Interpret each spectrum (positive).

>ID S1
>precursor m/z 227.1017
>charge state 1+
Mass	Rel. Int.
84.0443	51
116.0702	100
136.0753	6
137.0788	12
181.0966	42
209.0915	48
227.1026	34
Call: [M+H]+ of C10H14N2O4. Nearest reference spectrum PyroGlu-Pro, O=C1CCC(C(=O)N2CCCC2C(=O)O)N1; the fit is partial, so an isomer is as likely. Class: Carboxylic acids and derivatives. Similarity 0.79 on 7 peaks. RT = 32 s.
Peaks: m/z 227.1026 C10H15N2O4+ precursor | m/z 209.0915 C10H13N2O3+ | m/z 181.0966 C9H13N2O2+ | m/z 136.0753 C8H10NO+ | m/z 116.0702 C5H10NO2+ | m/z 84.0443 C4H6NO+

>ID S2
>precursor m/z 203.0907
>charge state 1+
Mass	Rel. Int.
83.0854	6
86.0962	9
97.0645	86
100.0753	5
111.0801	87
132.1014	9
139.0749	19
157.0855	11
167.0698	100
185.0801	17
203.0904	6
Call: Likely formula C9H14O5 ([M+H]+, ion C9H15O5+). RT = 35 s.
Peaks: m/z 203.0904 C9H15O5+ precursor | m/z 185.0801 C9H13O4+ | m/z 167.0698 C9H11O3+ | m/z 157.0855 C8H13O3+ | m/z 139.0749 C8H11O2+ | m/z 111.0801 C7H11O+ | m/z 97.0645 C6H9O+ | m/z 83.0854 C6H11+

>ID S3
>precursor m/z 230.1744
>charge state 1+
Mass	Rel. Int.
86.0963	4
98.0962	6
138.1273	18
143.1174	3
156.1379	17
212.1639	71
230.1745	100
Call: Likely formula C12H23NO3 ([M+H]+, ion C12H24NO3+). RT = 35 s.
Peaks: m/z 230.1745 C12H24NO3+ precursor | m/z 212.1639 C12H22NO2+ | m/z 156.1379 C9H18NO+ | m/z 138.1273 C9H16N+ | m/z 98.0962 C6H12N+ | m/z 86.0963 C5H12N+

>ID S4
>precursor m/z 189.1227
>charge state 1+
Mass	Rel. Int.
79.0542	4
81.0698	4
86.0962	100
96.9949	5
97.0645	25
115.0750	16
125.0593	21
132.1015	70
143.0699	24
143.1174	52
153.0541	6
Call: Likely formula C8H16N2O3 ([M+H]+, ion C8H17N2O3+). Class: Carboxylic acids and derivatives. RT = 36 s.
Peaks: m/z 143.1174 C7H15N2O+ | m/z 143.0699 C7H11O3+ | m/z 132.1015 C6H14NO2+ | m/z 125.0593 C7H9O2+ | m/z 115.0750 C6H11O2+ | m/z 97.0645 C6H9O+ | m/z 86.0962 C5H12N+ | m/z 81.0698 C6H9+ | m/z 79.0542 C6H7+
Ranked candidates for C8H16N2O3 [M+H]+: Gly-Ile, CCC(C)C(NC(=O)CN)C(=O)O (0.15) | Gly-Leu, CC(C)CC(NC(=O)CN)C(=O)O (0.12) | none of these (0.73)

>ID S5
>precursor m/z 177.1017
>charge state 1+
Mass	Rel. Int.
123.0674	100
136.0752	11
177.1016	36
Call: Likely formula C10H12N2O ([M+H]+, ion C10H13N2O+). RT = 39 s.
Peaks: m/z 177.1016 C10H13N2O+ precursor | m/z 136.0752 C8H10NO+ | m/z 123.0674 C7H9NO+•
Ranked candidates for C10H12N2O [M+H]+: 3-(4-methoxyanilino)propanenitrile, COc1ccc(NCCC#N)cc1 (0.10) | none of these (0.90)

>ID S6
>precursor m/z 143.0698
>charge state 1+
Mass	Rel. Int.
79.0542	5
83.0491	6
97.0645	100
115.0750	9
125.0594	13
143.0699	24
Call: Ion formula C7H11O3+; adduct and structure open. RT = 40 s.
Peaks: m/z 143.0699 C7H11O3+ precursor | m/z 125.0594 C7H9O2+ | m/z 115.0750 C6H11O2+ | m/z 97.0645 C6H9O+ | m/z 83.0491 C5H7O+ | m/z 79.0542 C6H7+

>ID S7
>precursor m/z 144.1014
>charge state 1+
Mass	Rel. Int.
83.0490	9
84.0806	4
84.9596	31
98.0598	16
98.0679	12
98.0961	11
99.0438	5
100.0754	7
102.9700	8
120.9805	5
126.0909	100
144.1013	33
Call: Ion formula C7H14NO2+; adduct and structure open. RT = 40 s.
Peaks: m/z 144.1013 C7H14NO2+ precursor | m/z 126.0909 C7H12NO+ | m/z 100.0754 C5H10NO+ | m/z 99.0438 C5H7O2+ | m/z 98.0961 C6H12N+ | m/z 98.0598 C5H8NO+ | m/z 84.0806 C5H10N+ | m/z 83.0490 C5H7O+

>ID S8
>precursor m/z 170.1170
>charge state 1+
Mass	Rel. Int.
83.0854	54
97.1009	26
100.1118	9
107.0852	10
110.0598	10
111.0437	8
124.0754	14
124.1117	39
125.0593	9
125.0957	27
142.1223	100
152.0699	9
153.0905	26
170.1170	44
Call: Ion formula C9H16NO2+; adduct and structure open. RT = 40 s.
Peaks: m/z 170.1170 C9H16NO2+ precursor | m/z 153.0905 C9H13O2+ | m/z 142.1223 C8H16NO+ | m/z 125.0957 C8H13O+ | m/z 125.0593 C7H9O2+ | m/z 124.1117 C8H14N+ | m/z 124.0754 C7H10NO+ | m/z 111.0437 C6H7O2+ | m/z 110.0598 C6H8NO+ | m/z 107.0852 C8H11+ | m/z 100.1118 C6H14N+ | m/z 97.1009 C7H13+ | m/z 83.0854 C6H11+

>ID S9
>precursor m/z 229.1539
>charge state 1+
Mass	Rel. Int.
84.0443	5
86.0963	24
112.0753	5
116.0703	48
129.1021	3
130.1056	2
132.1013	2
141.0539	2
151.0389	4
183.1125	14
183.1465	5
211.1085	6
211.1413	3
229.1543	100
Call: Likely formula C11H20N2O3 ([M+H]+, ion C11H21N2O3+). Class: Carboxylic acids and derivatives. RT = 43 s.
Peaks: m/z 229.1543 C11H21N2O3+ precursor | m/z 183.1125 C9H15N2O2+ | m/z 141.0539 C7H9O3+ | m/z 132.1013 C6H14NO2+ | m/z 129.1021 C6H13N2O+ | m/z 116.0703 C5H10NO2+ | m/z 112.0753 C6H10NO+ | m/z 86.0963 C5H12N+ | m/z 84.0443 C4H6NO+
Ranked candidates for C11H20N2O3 [M+H]+: Leucylproline, CC(C)CC(N)C(=O)N1CCCC1C(=O)O (0.05) | Pro-ile, CCC(C)C(NC(=O)C1CCCN1)C(=O)O (0.04) | H-Ile-Pro-OH, CCC(C)C(N)C(=O)N1CCCC1C(=O)O (0.04) | none of these (0.87)

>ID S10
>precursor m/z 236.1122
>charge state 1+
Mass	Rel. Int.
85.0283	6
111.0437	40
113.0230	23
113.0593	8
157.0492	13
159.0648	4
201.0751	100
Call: Likely formula C9H14O6 ([M+NH4]+, ion C9H18NO6+). RT = 45 s.
Peaks: m/z 201.0751 C9H13O5+ | m/z 159.0648 C7H11O4+ | m/z 157.0492 C7H9O4+ | m/z 113.0593 C6H9O2+ | m/z 113.0230 C5H5O3+ | m/z 111.0437 C6H7O2+ | m/z 85.0283 C4H5O2+
Ranked candidates for C9H14O6 [M+NH4]+: bis(2-hydroxyethyl) 2-methylidenebutanedioate, C=C(CC(=O)OCCO)C(=O)OCCO (0.21) | 3-[2-(2-hydroxyethoxy)ethoxycarbonyl]but-3-enoic acid, C=C(CC(=O)O)C(=O)OCCOCCO (0.08) | none of these (0.71)

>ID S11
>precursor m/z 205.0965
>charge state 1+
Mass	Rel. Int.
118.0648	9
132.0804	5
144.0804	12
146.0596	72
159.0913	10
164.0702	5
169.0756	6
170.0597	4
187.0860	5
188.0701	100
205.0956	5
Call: [M+H]+ of Tryptophan (C11H12N2O2); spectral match. NC(Cc1c[nH]c2ccccc12)C(=O)O Ambiguous: O=C(O)CNCc1c[nH]c2ccccc12 fits too. Belongs to Organoheterocyclic compounds / Indoles and derivatives. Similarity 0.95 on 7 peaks. RT = 50 s.
Peaks: m/z 205.0956 C11H13N2O2+ precursor | m/z 188.0701 C11H10NO2+ | m/z 170.0597 C11H8NO+ | m/z 159.0913 C10H11N2+ | m/z 146.0596 C9H8NO+ | m/z 144.0804 C10H10N+ | m/z 132.0804 C9H10N+ | m/z 118.0648 C8H8N+

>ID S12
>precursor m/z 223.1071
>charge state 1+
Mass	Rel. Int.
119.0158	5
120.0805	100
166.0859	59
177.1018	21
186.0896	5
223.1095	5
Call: Glycyl-L-phenylalanine, C11H14N2O3, [M+H]+, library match (level 2). SMILES NCC(=O)NC(Cc1ccccc1)C(=O)O No standard was run, so an isomer is possible. Compound class: Organic acids and derivatives > Carboxylic acids and derivatives. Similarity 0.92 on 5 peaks. RT = 51 s.
Peaks: m/z 223.1095 C11H15N2O3+ precursor | m/z 177.1018 C10H13N2O+ | m/z 166.0859 C9H12NO2+ | m/z 120.0805 C8H10N+ phenylalanine immonium

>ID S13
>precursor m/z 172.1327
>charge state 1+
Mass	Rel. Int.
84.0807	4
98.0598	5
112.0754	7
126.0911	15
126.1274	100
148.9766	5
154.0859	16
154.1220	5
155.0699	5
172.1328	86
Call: Likely formula C9H17NO2 ([M+H]+, ion C9H18NO2+). Class: Carboxylic acids and derivatives. RT = 53 s.
Peaks: m/z 172.1328 C9H18NO2+ precursor | m/z 154.1220 C9H16NO+ | m/z 126.1274 C8H16N+ | m/z 126.0911 C7H12NO+ | m/z 112.0754 C6H10NO+ | m/z 98.0598 C5H8NO+ | m/z 84.0807 C5H10N+
Ranked candidates for C9H17NO2 [M+H]+: 1-(propylamino)cyclopentane-1-carboxylic acid, CCCNC1(C(=O)O)CCCC1 (0.06) | NC(CC1CCCCC1)C(=O)O (0.04) | none of these (0.90)

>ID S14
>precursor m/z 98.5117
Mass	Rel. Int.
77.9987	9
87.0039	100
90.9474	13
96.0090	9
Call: Not annotated. RT = 53 s

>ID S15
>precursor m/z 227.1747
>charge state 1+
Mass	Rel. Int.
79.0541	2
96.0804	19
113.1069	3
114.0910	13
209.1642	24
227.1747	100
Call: Ion formula C12H23N2O2+; adduct and structure open. RT = 54 s.
Peaks: m/z 227.1747 C12H23N2O2+ precursor | m/z 209.1642 C12H21N2O+ | m/z 114.0910 C6H12NO+ | m/z 113.1069 C6H13N2+ | m/z 96.0804 C6H10N+ | m/z 79.0541 C6H7+

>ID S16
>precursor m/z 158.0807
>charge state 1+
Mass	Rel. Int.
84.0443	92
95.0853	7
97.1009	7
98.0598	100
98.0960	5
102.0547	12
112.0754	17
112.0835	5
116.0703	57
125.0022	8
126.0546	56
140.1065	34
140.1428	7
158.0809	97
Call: Ion formula C7H12NO3+; adduct and structure open. RT = 55 s.
Peaks: m/z 158.0809 C7H12NO3+ precursor | m/z 126.0546 C6H8NO2+ | m/z 116.0703 C5H10NO2+ | m/z 112.0754 C6H10NO+ | m/z 102.0547 C4H8NO2+ | m/z 98.0598 C5H8NO+ | m/z 84.0443 C4H6NO+

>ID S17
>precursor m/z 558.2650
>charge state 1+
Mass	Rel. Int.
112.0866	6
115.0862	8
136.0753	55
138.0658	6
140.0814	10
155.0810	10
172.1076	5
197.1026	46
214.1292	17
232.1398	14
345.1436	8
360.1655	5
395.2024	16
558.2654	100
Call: Likely formula C26H35N7O7 ([M+H]+, ion C26H36N7O7+). Class: Polypeptides. RT = 59 s.
Peaks: m/z 558.2654 C26H36N7O7+ precursor | m/z 395.2024 C17H27N6O5+ | m/z 360.1655 C17H22N5O4+ | m/z 345.1436 C18H21N2O5+ | m/z 232.1398 C8H18N5O3+ | m/z 214.1292 C8H16N5O2+ | m/z 197.1026 C8H13N4O2+ | m/z 172.1076 C7H14N3O2+ | m/z 155.0810 C7H11N2O2+ | m/z 140.0814 C6H10N3O+ | m/z 138.0658 C6H8N3O+ | m/z 136.0753 C8H10NO+ | m/z 115.0862 C5H11N2O+ | m/z 112.0866 C5H10N3+
Ranked candidates for C26H35N7O7 [M+H]+: N=C(N)NCCCC(NC(=O)CN)C(=O)NC(Cc1ccc(O)cc1)C(=O)NC(Cc1ccc(O)cc1)C(=O)O (in silico) (0.13) | none of these (0.87)

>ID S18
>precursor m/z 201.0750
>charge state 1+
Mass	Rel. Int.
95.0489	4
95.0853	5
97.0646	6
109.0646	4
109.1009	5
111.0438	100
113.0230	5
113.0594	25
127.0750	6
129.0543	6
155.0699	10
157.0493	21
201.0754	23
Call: Ion formula C9H13O5+; adduct and structure open. RT = 61 s.
Peaks: m/z 201.0754 C9H13O5+ precursor | m/z 157.0493 C7H9O4+ | m/z 155.0699 C8H11O3+ | m/z 129.0543 C6H9O3+ | m/z 127.0750 C7H11O2+ | m/z 113.0594 C6H9O2+ | m/z 113.0230 C5H5O3+ | m/z 111.0438 C6H7O2+ | m/z 109.0646 C7H9O+ | m/z 97.0646 C6H9O+ | m/z 95.0853 C7H11+ | m/z 95.0489 C6H7O+

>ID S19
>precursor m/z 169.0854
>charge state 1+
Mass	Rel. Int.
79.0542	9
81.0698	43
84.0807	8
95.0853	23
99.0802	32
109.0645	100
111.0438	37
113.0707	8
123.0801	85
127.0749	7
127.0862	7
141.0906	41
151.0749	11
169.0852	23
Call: Ion formula C9H13O3+; adduct and structure open. RT = 61 s.
Peaks: m/z 169.0852 C9H13O3+ precursor | m/z 151.0749 C9H11O2+ | m/z 141.0906 C8H13O2+ | m/z 127.0749 C7H11O2+ | m/z 123.0801 C8H11O+ | m/z 111.0438 C6H7O2+ | m/z 109.0645 C7H9O+ | m/z 99.0802 C6H11O+ | m/z 95.0853 C7H11+ | m/z 81.0698 C6H9+ | m/z 79.0542 C6H7+

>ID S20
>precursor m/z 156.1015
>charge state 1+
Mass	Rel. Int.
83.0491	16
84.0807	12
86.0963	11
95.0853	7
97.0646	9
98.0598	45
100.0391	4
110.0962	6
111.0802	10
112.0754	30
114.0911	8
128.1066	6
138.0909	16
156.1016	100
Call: Ion formula C8H14NO2+; adduct and structure open. RT = 61 s.
Peaks: m/z 156.1016 C8H14NO2+ precursor | m/z 138.0909 C8H12NO+ | m/z 128.1066 C7H14NO+ | m/z 114.0911 C6H12NO+ | m/z 112.0754 C6H10NO+ | m/z 111.0802 C7H11O+ | m/z 110.0962 C7H12N+ | m/z 100.0391 C4H6NO2+ | m/z 98.0598 C5H8NO+ | m/z 97.0646 C6H9O+ | m/z 95.0853 C7H11+ | m/z 86.0963 C5H12N+ | m/z 84.0807 C5H10N+ | m/z 83.0491 C5H7O+

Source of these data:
Sample origin: Homo sapiens
Instrument: Q Exactive
Material: tooth powder
Method: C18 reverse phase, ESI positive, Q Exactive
Clinical group: no disease reported
Extract: methanol-water (1:1)
Data set: phase2 1000 teeth
